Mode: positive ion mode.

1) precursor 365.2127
	(105.0707 100) "C8H9+"
	(79.0552 98) "C6H7+"
	(91.0551 97) "C7H7+"
	(155.0862 89) "C12H11+"
	(131.0862 87) "C10H11+"
	(107.0863 85) "C8H11+"
	(129.0705 82) "C10H9+"
	(117.0705 81) "C9H9+"
	(93.0707 76) "C7H9+"
	(143.0861 64) "C11H11+"
	(169.1018 64) "C13H13+"
	(81.0708 62) "C6H9+"
	(347.2014 60) "C24H27O2+"
	(157.1019 57) "C12H13+"
	(107.0499 55) "C7H7O+"
	(181.1018 52) "C14H13+"
	(119.0862 52) "C9H11+"
	(145.1017 48) "C11H13+"
	(167.0862 48) "C13H11+"
	(141.0704 46) "C11H9+"
	(161.0966 42) "C11H13O+"
	(304.2257 41)
	(131.0497 40) "C9H7O+"
	(195.1176 40) "C15H15+"
	(95.0864 38) "C7H11+"
	(133.0655 38) "C9H9O+"
	(183.1175 38) "C14H15+"
	(193.1021 38) "C15H13+"
Ion formula C24H29O3+; adduct and structure open. RT 300 s.

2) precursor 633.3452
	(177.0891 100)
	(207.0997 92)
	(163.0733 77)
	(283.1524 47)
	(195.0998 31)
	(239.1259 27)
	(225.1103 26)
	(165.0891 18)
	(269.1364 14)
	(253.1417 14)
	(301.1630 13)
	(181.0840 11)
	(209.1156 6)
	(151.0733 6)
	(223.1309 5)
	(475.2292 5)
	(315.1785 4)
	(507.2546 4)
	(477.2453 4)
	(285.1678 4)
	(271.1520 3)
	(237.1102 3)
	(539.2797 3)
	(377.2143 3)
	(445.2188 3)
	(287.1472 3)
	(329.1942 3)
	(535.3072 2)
No annotation. RT 300 s.

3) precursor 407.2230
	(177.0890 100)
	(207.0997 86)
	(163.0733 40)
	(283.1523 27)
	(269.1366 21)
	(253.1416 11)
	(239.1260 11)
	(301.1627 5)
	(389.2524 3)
No annotation. RT 303 s.

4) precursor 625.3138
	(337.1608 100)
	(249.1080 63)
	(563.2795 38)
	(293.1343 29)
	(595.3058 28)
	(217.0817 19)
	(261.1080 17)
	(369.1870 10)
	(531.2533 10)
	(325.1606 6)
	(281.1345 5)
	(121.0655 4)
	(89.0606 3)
Unassigned. RT 303 s.

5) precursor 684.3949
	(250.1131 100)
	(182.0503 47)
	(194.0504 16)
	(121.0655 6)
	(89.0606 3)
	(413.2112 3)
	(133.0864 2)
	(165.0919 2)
Not annotated. RT 303 s.

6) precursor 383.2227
	(91.0551 100) "C7H7+"
	(117.0706 99) "C9H9+"
	(79.0551 92) "C6H7+"
	(107.0863 87) "C8H11+"
	(105.0706 84) "C8H9+"
	(131.0861 74) "C10H11+"
	(81.0708 66) "C6H9+"
	(93.0707 64) "C7H9+"
	(129.0704 57) "C10H9+"
	(145.0653 51) "C10H9O+"
	(155.0861 49) "C12H11+"
	(383.2243 49) "C24H31O4+ (precursor)"
	(131.0498 45)
	(143.0861 45) "C11H11+"
	(119.0861 44) "C9H11+"
	(107.0499 44) "C7H7O+"
	(95.0863 43) "C7H11+"
	(169.1016 40) "C13H13+"
	(145.1017 38) "C11H13+"
	(133.1017 38) "C10H13+"
	(133.0654 38) "C9H9O+"
	(365.2114 36) "C24H29O3+"
	(95.0500 35) "C6H7O+"
	(157.1018 34) "C12H13+"
	(181.1017 32)
	(183.1173 27) "C14H15+"
	(167.0860 27) "C13H11+"
	(141.0703 27) "C11H9+"
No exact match. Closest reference: Bufarenogin, CC12CCC(O)CC1CCC1C2C(=O)C(O)C2(C)C(c3ccc(=O)oc3)CCC12O ([M+H]+ 417.2272), shifted by -34.0055 (-H2O2). Ion C24H31O4+, neutral C24H30O4. Treat the relationship as a lead only. RT 303 s.

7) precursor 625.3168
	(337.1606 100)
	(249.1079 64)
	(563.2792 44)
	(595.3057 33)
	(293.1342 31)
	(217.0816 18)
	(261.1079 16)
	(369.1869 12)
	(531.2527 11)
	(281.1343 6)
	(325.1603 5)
Unknown. RT 304 s.

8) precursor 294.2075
	(294.2073 100) "C17H28NO3+ (precursor)"
	(276.1967 66) "C17H26NO2+"
	(152.0712 36) "C8H10NO2+"
	(168.1025 20) "C9H14NO2+"
	(247.1701 13) "C16H23O2+"
	(109.0655 11) "C7H9O+"
	(126.0920 10) "C7H12NO+"
	(169.1229 8) "C10H17O2+"
	(251.2013 7) "C16H27O2+"
	(84.0817 6) "C5H10N+"
	(223.1337 5) "C13H19O3+"
	(96.0816 5) "C6H10N+"
	(249.1856 5) "C16H25O2+"
	(81.0708 4) "C6H9+"
	(277.1807 4) "C17H25O3+"
	(251.1652 3)
	(125.0967 3)
	(127.1124 2)
	(150.0919 2)
	(109.1017 1)
Ion C17H28NO3+, likely [M+H]+ of C17H27NO3; structure open. Likely class: Pyrans. RT 305 s.

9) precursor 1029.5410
	(170.1910 100) "C11H24N+"
	(136.0762 96) "C8H10NO+"
	(212.1037 69) "C9H14N3O3+"
	(167.0821 39) "C8H11N2O2+"
	(87.0562 38) "C3H7N2O+"
	(257.2230 37) "C14H29N2O2+"
	(278.1145 32) "C13H16N3O4+"
	(299.2337 32) "C16H31N2O3+"
	(281.2230 29) "C16H29N2O2+"
	(1029.5415 28) "C47H73N12O14+ (precursor)"
	(299.1361 27)
	(209.0927 25) "C10H13N2O3+"
	(233.0928 25) "C12H13N2O3+"
	(1012.5127 25) "C47H70N11O14+"
	(281.1254 24)
	(195.1751 23)
	(208.1087 23) "C10H14N3O2+"
	(184.1086 22) "C8H14N3O2+"
	(84.0453 22) "C4H6NO+"
	(395.2669 21)
	(239.2124 21) "C14H27N2O+"
	(101.0717 20) "C4H9N2O+"
	(624.3738 19)
	(184.0725 19) "C7H10N3O3+"
	(309.2179 19) "C17H29N2O3+"
	(250.1197 19) "C12H16N3O3+"
	(261.0881 18) "C13H13N2O4+"
	(181.0979 18) "C9H13N2O2+"
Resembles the [M+H]+ spectrum of Iturin A6 (CC(C)CCCCCCCCCCC1CC(=O)NC(CC(=N)O)C(=O)NC(Cc2ccc(O)cc2)C(=O)NC(CC(=N)O)C(=O)NC(CCC(=N)O)C(=O)N2CCCC2C(=O)NC(CC(=N)O)C(=O)NC(CO)C(=O)N1, m/z 1071.5833); the precursor differs by -C3H6. Likely C47H72N12O14, observed as [M+H]+. Probably C3H6 fewer (shorter chain); the site is not known. RT 305 s.

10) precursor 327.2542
	(149.1331 100) "C11H17+"
	(81.0708 84) "C6H9+"
	(143.1073 81) "C8H15O2+"
	(85.0657 69) "C5H9O+"
	(107.0863 66) "C8H11+"
	(133.1018 63) "C10H13+"
	(125.0968 53) "C8H13O+"
	(109.1020 38) "C8H13+"
	(93.0708 35) "C7H9+"
	(79.0551 30) "C6H7+"
	(105.0707 26) "C8H9+"
	(135.1174 25) "C10H15+"
	(121.1019 23) "C9H13+"
	(147.1174 23) "C11H15+"
	(97.1020 20) "C7H13+"
	(91.0551 19) "C7H7+"
	(99.0813 19) "C6H11O+"
	(151.1124 17) "C10H15O+"
	(95.0864 17) "C7H11+"
	(123.1175 15) "C9H15+"
	(291.2328 14) "C19H31O2+"
	(167.1437 11) "C11H19O+"
	(119.0862 10) "C9H11+"
	(159.1173 9) "C12H15+"
	(185.1544 8)
	(161.1331 8) "C12H17+"
	(273.2224 7) "C19H29O+"
	(145.1017 7) "C11H13+"
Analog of FA 18:1;O2; mass difference +12.0000, +C. Ion C19H35O4+, neutral C19H34O4. The scaffold is a hypothesis. RT 306 s.

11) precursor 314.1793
	(165.0743 100) "C10H13S+"
	(284.1689 70) "C15H26NO2S+"
	(296.1690 62) "C16H26NO2S+"
	(182.1008 62) "C10H16NS+"
	(170.1005 58) "C9H16NS+"
	(200.1113 52) "C10H18NOS+"
	(314.1763 34) "C16H28NO3S+ (precursor)"
	(153.0738 26) "C9H13S+"
	(169.0866 24) "C9H13O3+"
	(266.1584 22) "C15H24NOS+"
	(196.0798 22) "C10H14NOS+"
	(213.0667 20)
	(165.0890 19)
	(123.0811 18) "C8H11O+"
	(125.0427 17) "C7H9S+"
	(165.1280 17) "C11H17O+"
	(97.0657 14) "C6H9O+"
	(296.2231 14)
	(151.0737 13)
	(141.0915 13) "C8H13O2+"
	(185.0715 13)
	(182.1548 13) "C11H20NO+"
	(121.1019 12) "C9H13+"
	(268.1092 11)
	(166.0937 11)
	(177.0891 10)
	(113.0606 10) "C6H9O2+"
	(109.1020 10) "C8H13+"
Ion C16H28NO3S+, likely [M+H]+ of C16H27NO3S; structure open. RT 308 s.

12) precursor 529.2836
	(131.0861 100) "C10H11+"
	(349.2175 92) "C24H29O2+"
	(105.0707 88) "C8H9+"
	(91.0551 86) "C7H7+"
	(129.0705 86) "C10H9+"
	(155.0861 75) "C12H11+"
	(181.1017 70) "C14H13+"
	(167.0861 69) "C13H11+"
	(117.0706 69) "C9H9+"
	(93.0707 69) "C7H9+"
	(143.0861 68) "C11H11+"
	(81.0708 67) "C6H9+"
	(157.1018 62) "C12H13+"
	(169.1019 61) "C13H13+"
	(79.0552 61) "C6H7+"
	(119.0862 60) "C9H11+"
	(95.0863 59) "C7H11+"
	(145.1018 57) "C11H13+"
	(195.1178 54) "C15H15+"
	(183.1175 52) "C14H15+"
	(171.1176 47) "C13H15+"
	(207.1175 46) "C16H15+"
	(367.2285 44) "C24H31O3+"
	(107.0862 44) "C8H11+"
	(185.1333 42) "C14H17+"
	(133.1019 42) "C10H13+"
	(141.0704 40) "C11H9+"
	(121.1019 40) "C9H13+"
Ion formula probably C30H41O8+. RT 312 s.

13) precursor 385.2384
	(131.0862 100) "C10H11+"
	(97.1020 75) "C7H13+"
	(117.0706 71) "C9H9+"
	(129.0705 64) "C10H9+"
	(81.0708 56) "C6H9+"
	(169.1018 48) "C13H13+"
	(91.0551 47) "C7H7+"
	(105.0706 44) "C8H9+"
	(157.1019 44) "C12H13+"
	(79.0551 42) "C6H7+"
	(93.0707 41) "C7H9+"
	(167.0861 40) "C13H11+"
	(207.1176 37) "C16H15+"
	(155.0861 35) "C12H11+"
	(145.1017 34) "C11H13+"
	(95.0500 32) "C6H7O+"
	(143.0861 31) "C11H11+"
	(95.0864 30) "C7H11+"
	(119.0862 30) "C9H11+"
	(171.1174 29) "C13H15+"
	(181.1018 27) "C14H13+"
	(197.1332 27) "C15H17+"
	(107.0863 26) "C8H11+"
	(367.2280 26) "C24H31O3+"
	(133.0654 25) "C9H9O+"
	(123.0447 25) "C7H7O2+"
	(133.1019 24) "C10H13+"
	(107.0499 24) "C7H7O+"
Ion formula C24H33O4+; adduct and structure open. RT 312 s.

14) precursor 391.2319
	(177.0891 100) "C7H9N6+"
	(207.0997 62) "C8H11N6O+"
	(283.1524 22)
	(253.1417 4) "C9H21N2O6+"
	(301.1629 2) "C11H21N6O4+"
Level 2: Hexa(methoxymethyl)melamine | C15H30N6O6 | [M+H]+ | COCN(COC)c1nc(N(COC)COC)nc(N(COC)COC)n1. Belongs to Organic nitrogen compounds / Organonitrogen compounds. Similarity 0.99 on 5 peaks. RT 314 s.

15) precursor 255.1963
	(121.1018 100) "C9H13+"
	(123.0811 84) "C8H11O+"
	(99.0812 47) "C6H11O+"
	(139.1123 33) "C9H15O+"
	(141.0915 11) "C8H13O2+"
	(161.1331 10) "C12H17+"
	(197.1543 8) "C12H21O2+"
	(179.1437 7) "C12H19O+"
	(119.0862 7) "C9H11+"
	(117.0917 6) "C6H13O2+"
	(95.0864 6) "C7H11+"
	(163.1123 5)
	(97.0656 5) "C6H9O+"
	(101.0605 5) "C5H9O2+"
	(93.0707 4) "C7H9+"
	(109.1019 4) "C8H13+"
	(137.0967 4) "C9H13O+"
	(159.1175 4) "C12H15+"
	(210.1036 4)
	(105.0706 3)
	(83.0864 3)
	(201.1644 3)
	(135.1174 3)
	(123.1171 3)
	(107.0862 3)
	(81.0708 3)
	(85.0657 2)
	(157.1230 2)
Ion formula C15H27O3+; adduct and structure open. RT 315 s.

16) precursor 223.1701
	(133.1018 100) "C10H13+"
	(83.0500 68) "C5H7O+"
	(107.0863 43) "C8H11+"
	(109.1020 32) "C8H13+"
	(223.1691 32) "C14H23O2+ (precursor)"
	(105.0707 28) "C8H9+"
	(163.1487 27) "C12H19+"
	(95.0864 27) "C7H11+"
	(81.0708 27) "C6H9+"
	(121.1019 25) "C9H13+"
	(93.0707 22) "C7H9+"
	(151.1124 19) "C10H15O+"
	(187.1489 19) "C14H19+"
	(205.1593 18) "C14H21O+"
	(139.1123 18) "C9H15O+"
	(147.1173 17) "C11H15+"
	(145.1017 17) "C11H13+"
	(85.0657 16) "C5H9O+"
	(125.0967 15) "C8H13O+"
	(149.0967 14) "C10H13O+"
	(99.0813 14) "C6H11O+"
	(111.0812 14) "C7H11O+"
	(131.0862 12)
	(79.0551 12) "C6H7+"
	(91.0551 12) "C7H7+"
	(149.1331 11) "C11H17+"
	(123.0811 11) "C8H11O+"
	(167.1437 11) "C11H19O+"
Ion formula C14H23O2+; adduct and structure open. RT 316 s.

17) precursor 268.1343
	(131.0497 100) "C9H7O+"
	(121.0655 36) "C8H9O+"
	(268.1337 13) "C17H18NO2+ (precursor)"
	(103.0550 8) "C8H7+"
	(79.0552 6) "C6H7+"
	(119.0862 3)
	(93.0707 3)
	(137.0967 2)
Ion formula C17H18NO2+; adduct and structure open. Likely class: Cinnamic acids and derivatives. RT 317 s.

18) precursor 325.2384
	(93.0707 100) "C7H9+"
	(133.1018 88) "C10H13+"
	(95.0864 81) "C7H11+"
	(141.0915 71) "C8H13O2+"
	(149.1331 57) "C11H17+"
	(81.0708 47) "C6H9+"
	(105.0707 39) "C8H9+"
	(109.1019 37) "C8H13+"
	(83.0500 37) "C5H7O+"
	(151.1123 34) "C10H15O+"
	(107.0863 32) "C8H11+"
	(91.0551 24) "C7H7+"
	(289.2170 22) "C19H29O2+"
	(79.0551 21) "C6H7+"
	(123.0811 20) "C8H11O+"
	(99.0813 19) "C6H11O+"
	(147.1174 19) "C11H15+"
	(97.0656 18) "C6H9O+"
	(213.1646 16) "C16H21+"
	(121.1019 16) "C9H13+"
	(119.0862 12) "C9H11+"
	(145.1017 11) "C11H13+"
	(123.1175 11) "C9H15+"
	(85.0657 11) "C5H9O+"
	(135.1174 9) "C10H15+"
	(131.0862 9) "C10H11+"
	(109.0656 8) "C7H9O+"
	(159.1174 7) "C12H15+"
Ion C19H33O4+, likely [M+H]+ of C19H32O4; structure open. RT 318 s.

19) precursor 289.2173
	(133.1018 100) "C10H13+"
	(105.0707 76) "C8H9+"
	(81.0708 74) "C6H9+"
	(109.1020 65) "C8H13+"
	(107.0864 65) "C8H11+"
	(93.0708 62) "C7H9+"
	(95.0864 52) "C7H11+"
	(151.1124 50)
	(79.0552 50) "C6H7+"
	(91.0551 48) "C7H7+"
	(99.0813 42)
	(121.1019 40) "C9H13+"
	(119.0862 36) "C9H11+"
	(147.1176 32) "C11H15+"
	(135.1174 28) "C10H15+"
	(85.0657 27)
	(213.1646 27) "C16H21+"
	(97.0656 27)
	(123.1175 26) "C9H15+"
	(131.0861 26) "C10H11+"
	(107.0500 24) "C7H7O+"
	(109.0656 24) "C7H9O+"
	(145.1018 23) "C11H13+"
	(123.0812 21) "C8H11O+"
	(171.1175 18) "C13H15+"
	(161.1330 17) "C12H17+"
	(271.2069 17) "C19H27O+"
	(271.1462 15)
C19H28O2, [M+H]+: Normethandrone or an isomer (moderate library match). CC1(O)CCC2C3CCC4=CC(=O)CCC4C3CCC21C The spectrum does not separate it from Trestolone (CC1C=C2CC(=O)CCC2C2CCC3(C)C(O)CCC3C12). Class: Lipids and lipid-like molecules > Steroids and steroid derivatives. Co-elutes with scan 18, which gives this ion as a fragment: possibly formed in the source. RT 319 s.

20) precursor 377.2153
	(177.0891 100) "C7H9N6+"
	(207.0998 76) "C8H11N6O+"
	(163.0733 38) "C6H7N6+"
	(283.1522 21) "C11H19N6O3+"
	(269.1368 13)
	(239.1261 11)
	(253.1418 5)
	(316.2048 4)
	(123.0810 3) "C8H11O+"
	(301.1632 3) "C11H21N6O4+"
	(327.1151 3)
	(91.0551 2)
	(319.1884 2)
C14H28N6O6, [M+H]+, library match (level 2). SMILES COCN(CO)c1nc(N(COC)COC)nc(N(COC)COC)n1. RT 319 s.

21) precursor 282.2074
	(168.1389 100) "C10H18NO+"
	(133.1018 89) "C10H13+"
	(151.1123 73) "C10H15O+"
	(79.0551 71) "C6H7+"
	(282.2077 37) "C16H28NO3+ (precursor)"
	(226.1809 33) "C13H24NO2+"
	(184.1339 28) "C10H18NO2+"
	(95.0863 26) "C7H11+"
	(105.0706 19) "C8H9+"
	(136.0623 19)
	(150.1282 13) "C10H16N+"
	(91.0551 12) "C7H7+"
	(132.1025 10) "C6H14NO2+"
	(264.1966 10) "C16H26NO2+"
	(109.0655 10) "C7H9O+"
	(138.0918 9) "C8H12NO+"
	(125.0968 9) "C8H13O+"
	(112.1129 9) "C7H14N+"
	(107.0863 8) "C8H11+"
	(81.0708 8) "C6H9+"
	(144.1024 8) "C7H14NO2+"
	(93.0707 7) "C7H9+"
	(96.0816 6) "C6H10N+"
	(97.0656 5) "C6H9O+"
	(85.0657 5) "C5H9O+"
	(109.1020 5) "C8H13+"
	(95.0500 5) "C6H7O+"
	(114.0920 5) "C6H12NO+"
Ion C16H28NO3+, likely [M+H]+ of C16H27NO3; structure open. RT 319 s.

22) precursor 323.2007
	(129.0705 100) "C10H9+"
	(171.1175 91) "C13H15+"
	(169.1018 82) "C13H13+"
	(212.1568 75) "C16H20+•"
	(105.0706 64) "C8H9+"
	(155.0860 59) "C12H11+"
	(131.0861 58) "C10H11+"
	(183.1176 53) "C14H15+"
	(211.1490 53) "C16H19+"
	(157.1019 49) "C12H13+"
	(117.0706 42) "C9H9+"
	(91.0551 39) "C7H7+"
	(143.0862 38) "C11H11+"
	(123.0811 38) "C8H11O+"
	(145.1018 38) "C11H13+"
	(95.0863 37) "C7H11+"
	(81.0708 36) "C6H9+"
	(93.0707 35) "C7H9+"
	(133.0654 34) "C9H9O+"
	(133.1017 34) "C10H13+"
	(79.0552 34) "C6H7+"
	(197.1331 32) "C15H17+"
	(107.0863 30) "C8H11+"
	(121.0655 30) "C8H9O+"
	(181.1016 29) "C14H13+"
	(221.1332 28) "C17H17+"
	(119.0862 27) "C9H11+"
	(195.1177 27) "C15H15+"
Ion formula C22H27O2+; adduct and structure open. RT 321 s.

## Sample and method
The study covers: Epicoccum, Bacillus
Instrument: Q Exactive
Preparation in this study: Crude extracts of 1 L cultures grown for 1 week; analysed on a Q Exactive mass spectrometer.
Material: crude extract of culture
Time: 1 week
Project: Florida Citrus Strains crude extracts - 02212020
